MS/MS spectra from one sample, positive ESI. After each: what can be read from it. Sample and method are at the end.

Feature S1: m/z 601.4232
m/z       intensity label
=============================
107.0870  301       C8H11+
119.0855  402       C9H11+
133.1018  320       C10H13+
145.1018  440       C11H13+
157.1023  357       C12H13+
159.1176  396       C12H15+
165.0923  439       C10H13O2+
171.1167  307       C13H15+
173.1323  210       C13H17+
197.1365  207
203.1425  225       C14H19O+
209.1326  234       C16H17+
221.1537  999       C14H21O2+
601.4231  254       C40H57O4+ (precursor)
Result: Ion formula C40H57O4+; adduct and structure open. tR 161 s. Collision energy 20.

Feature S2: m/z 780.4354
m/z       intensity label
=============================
109.0294  74        C6H5O2+
127.0393  469       C6H7O3+
128.0468  21
197.0920  30
211.0966  999       C11H15O4+
212.0987  115
212.1185  22
229.1093  35
230.1192  21
295.1494  31
313.1732  48
415.2182  167       C17H35O11+
415.2373  201
416.2404  25
Result: Ion formula C37H66NO16+; adduct and structure open. Likely class: Saccharolipids. tR 118 s. Collision energy 20.

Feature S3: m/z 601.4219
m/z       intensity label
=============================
107.0865  533       C8H11+
119.0861  619       C9H11+
121.1031  639
133.1026  679       C10H13+
143.0868  377       C11H11+
145.1016  999       C11H13+
157.1012  507       C12H13+
167.1053  684       C10H15O2+
185.1315  525       C14H17+
209.1350  379
211.1490  451       C16H19+
221.1365  612
222.1369  573
233.1569  415
Result: Tentative composition C40H57O4+. tR 149 s. Collision energy 20.

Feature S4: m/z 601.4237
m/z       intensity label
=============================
107.0864  235       C8H11+
119.0868  260       C9H11+
121.1024  213       C9H13+
133.1028  323       C10H13+
145.1017  369       C11H13+
157.1021  303       C12H13+
159.1173  372       C12H15+
165.0907  281       C10H13O2+
171.1177  270       C13H15+
173.1324  186       C13H17+
203.1407  172
209.1317  235       C16H17+
221.1533  999       C14H21O2+
601.4267  271       C40H57O4+ (precursor)
Result: Ion formula C40H57O4+; adduct and structure open. tR 162 s. Collision energy 20.

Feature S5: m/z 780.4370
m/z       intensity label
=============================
109.0342  29
127.0375  347       C6H7O3+
128.0420  34
138.1164  58
209.0819  32
211.0973  999       C11H15O4+
212.0969  119
212.1072  44        C14H14NO+
313.1656  69        C16H25O6+
335.1612  54        C22H23O3+
415.2200  116
415.2354  323
416.2365  111
417.2336  37
Result: Ion formula C37H66NO16+; adduct and structure open. tR 116 s. Collision energy 20.

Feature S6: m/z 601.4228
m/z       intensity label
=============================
107.0858  278       C8H11+
119.0859  265       C9H11+
121.1015  237       C9H13+
131.0870  171       C10H11+
133.1018  308       C10H13+
145.1012  408       C11H13+
157.1003  345       C12H13+
159.1177  304       C12H15+
165.0916  333       C10H13O2+
171.1169  286       C13H15+
197.1337  168       C15H17+
203.1449  181       C14H19O+
221.1539  999       C14H21O2+
601.4211  263       C40H57O4+ (precursor)
Result: Ion formula C40H57O4+; adduct and structure open. Likely class: Prenol lipids. tR 162 s. Collision energy 20.

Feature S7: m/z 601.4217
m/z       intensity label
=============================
107.0854  874       C8H11+
119.0865  812       C9H11+
121.1011  926       C9H13+
133.1011  865       C10H13+
145.1010  957       C11H13+
149.0978  464       C10H13O+
157.1026  884       C12H13+
159.1209  565
167.1073  903       C10H15O2+
171.1194  736
173.1332  532       C13H17+
199.1486  438       C15H19+
223.1457  433       C17H19+
233.1548  999       C15H21O2+
Result: Ion formula C40H57O4+; adduct and structure open. tR 153 s. Collision energy 20.

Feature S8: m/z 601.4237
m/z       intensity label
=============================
107.0873  311       C8H11+
119.0858  297       C9H11+
121.1031  372
133.1024  277       C10H13+
145.1024  331       C11H13+
147.1182  194       C11H15+
157.1029  299       C12H13+
159.1162  359       C12H15+
165.0940  304
171.1164  301       C13H15+
197.1359  287
203.1427  267       C14H19O+
221.1547  999       C14H21O2+
601.4279  374       C40H57O4+ (precursor)
Result: Ion formula C40H57O4+; adduct and structure open. tR 163 s. Collision energy 20.

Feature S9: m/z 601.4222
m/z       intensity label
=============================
107.0874  601
119.0861  999       C9H11+
121.1041  542
133.1029  647       C10H13+
145.1008  518       C11H13+
147.1185  447       C11H15+
157.1053  448
167.1083  759       C10H15O2+
171.1186  592       C13H15+
185.1332  612       C14H17+
197.1340  644       C15H17+
209.1353  717
233.1513  654       C15H21O2+
579.2596  421
Result: Ion formula C40H57O4+; adduct and structure open. Likely class: Prenol lipids. tR 155 s. Collision energy 20.

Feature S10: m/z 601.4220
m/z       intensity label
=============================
107.0882  591
109.1036  432
119.0855  758       C9H11+
121.1015  806       C9H13+
131.0866  389       C10H11+
133.1038  498
145.1014  999       C11H13+
157.1022  545       C12H13+
159.1189  752
167.1101  772
171.1159  547       C13H15+
199.1544  397
209.1305  381       C16H17+
233.1539  638       C15H21O2+
Result: Ion formula C40H57O4+; adduct and structure open. Likely class: Prenol lipids. tR 152 s. Collision energy 20.

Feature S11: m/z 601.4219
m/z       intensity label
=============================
105.0721  485
107.0875  706
119.0852  590       C9H11+
121.1028  999       C9H13+
133.1045  557
135.1174  627       C10H15+
143.0863  461       C11H11+
145.1034  854
157.0977  465
159.1178  717       C12H15+
167.1084  865       C10H15O2+
173.1307  494       C13H17+
223.1507  449
233.1564  763
Result: Ion formula C40H57O4+; adduct and structure open. tR 149 s. Collision energy 20.

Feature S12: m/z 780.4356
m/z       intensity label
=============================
109.0248  39
127.0413  397
128.0391  21
183.1140  26
197.1127  22
209.0736  31
211.0959  999       C11H15O4+
212.1001  141
229.1078  60        C11H17O5+
313.1614  30
313.1721  64
415.2289  242
416.2280  39
Result: Ion formula C37H66NO16+; adduct and structure open. tR 115 s. Collision energy 20.

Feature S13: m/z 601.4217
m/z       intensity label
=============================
107.0868  445       C8H11+
119.0869  514       C9H11+
121.1022  944       C9H13+
133.1002  437       C10H13+
145.1014  999       C11H13+
149.0979  391
157.1033  542
159.1186  434       C12H15+
167.1079  821       C10H15O2+
171.1171  533       C13H15+
197.1257  518
207.1114  590
209.1335  519       C16H17+
233.1549  688       C15H21O2+
Result: Ion formula C40H57O4+; adduct and structure open. tR 152 s. Collision energy 20.

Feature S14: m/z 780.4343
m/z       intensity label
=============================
109.0194  53
127.0408  631
128.0438  38
211.0971  999       C11H15O4+
212.0877  157
212.1016  116
213.1352  34
229.0938  132       C7H17O8+
313.1613  30
314.7809  76
331.1746  50        C16H27O7+
415.2327  449       C21H35O8+
416.2121  31
416.2343  87
Result: Ion formula C37H66NO16+; adduct and structure open. tR 117 s. Collision energy 20.

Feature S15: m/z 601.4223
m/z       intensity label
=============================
107.0853  845       C8H11+
119.0873  889       C9H11+
121.1002  999       C9H13+
131.0891  428
133.1024  576       C10H13+
145.1009  527       C11H13+
167.1047  519
171.1197  577
175.1515  431
183.1173  504       C14H15+
197.1306  492       C15H17+
199.1507  440
209.1308  592       C16H17+
601.4252  465       C40H57O4+ (precursor)
Result: Ion formula C40H57O4+; adduct and structure open. tR 150 s. Collision energy 20.

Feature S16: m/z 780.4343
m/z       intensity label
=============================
127.0122  21
127.0385  356       C6H7O3+
169.0532  36
211.0707  37
211.0962  999       C11H15O4+
212.0987  38
229.1152  37
331.1626  35
415.2299  232
416.2327  49
Result: Ion formula C37H66NO16+; adduct and structure open. tR 117 s. Collision energy 20.

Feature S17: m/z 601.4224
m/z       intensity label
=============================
107.0861  315       C8H11+
119.0866  311       C9H11+
121.1036  326
133.1025  419       C10H13+
145.1025  308       C11H13+
157.1017  334       C12H13+
159.1182  338       C12H15+
165.0908  459       C10H13O2+
171.1180  278       C13H15+
185.1350  228
197.1348  239
203.1454  231
221.1539  999       C14H21O2+
601.4252  418       C40H57O4+ (precursor)
Result: Ion formula C40H57O4+; adduct and structure open. tR 164 s. Collision energy 20.

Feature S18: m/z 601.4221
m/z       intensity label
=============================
107.0864  674       C8H11+
119.0860  501       C9H11+
121.1007  995       C9H13+
131.0810  698
133.1045  460
145.0996  866       C11H13+
157.1003  715       C12H13+
159.1145  799
167.1082  999       C10H15O2+
171.1171  649       C13H15+
183.1175  438       C14H15+
195.1160  482       C15H15+
197.1335  537       C15H17+
211.1473  539       C16H19+
Result: Ion formula C40H57O4+; adduct and structure open. tR 154 s. Collision energy 20.

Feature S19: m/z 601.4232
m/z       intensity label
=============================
107.0864  282       C8H11+
119.0873  463       C9H11+
121.1022  300       C9H13+
131.0877  247
133.1032  391
145.1015  603       C11H13+
157.1035  516
165.0914  613       C10H13O2+
171.1179  384       C13H15+
173.1328  263       C13H17+
183.1179  248       C14H15+
197.1341  339       C15H17+
221.1535  999       C14H21O2+
601.4174  244
Result: Ion formula C40H57O4+; adduct and structure open. tR 160 s. Collision energy 20.

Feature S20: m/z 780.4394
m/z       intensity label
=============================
109.0322  66
127.0410  625
159.1100  29
211.0865  293
211.0973  999       C11H15O4+
212.0984  202
229.1108  30
295.1508  29
313.1588  50        C23H21O+
332.1643  37
355.1484  30
415.1866  67        C27H27O4+
415.2328  466       C21H35O8+
416.2421  107
Result: Ion formula C37H66NO16+; adduct and structure open. tR 121 s. Collision energy 20.

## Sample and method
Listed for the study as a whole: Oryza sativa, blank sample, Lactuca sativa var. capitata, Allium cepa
Instrument: Waters Xevo G2 Q-Tof
This injection: tissue: leaf, stem; organism: Cichorium endivia; growth med: soil (promix and vermiculite)
Study: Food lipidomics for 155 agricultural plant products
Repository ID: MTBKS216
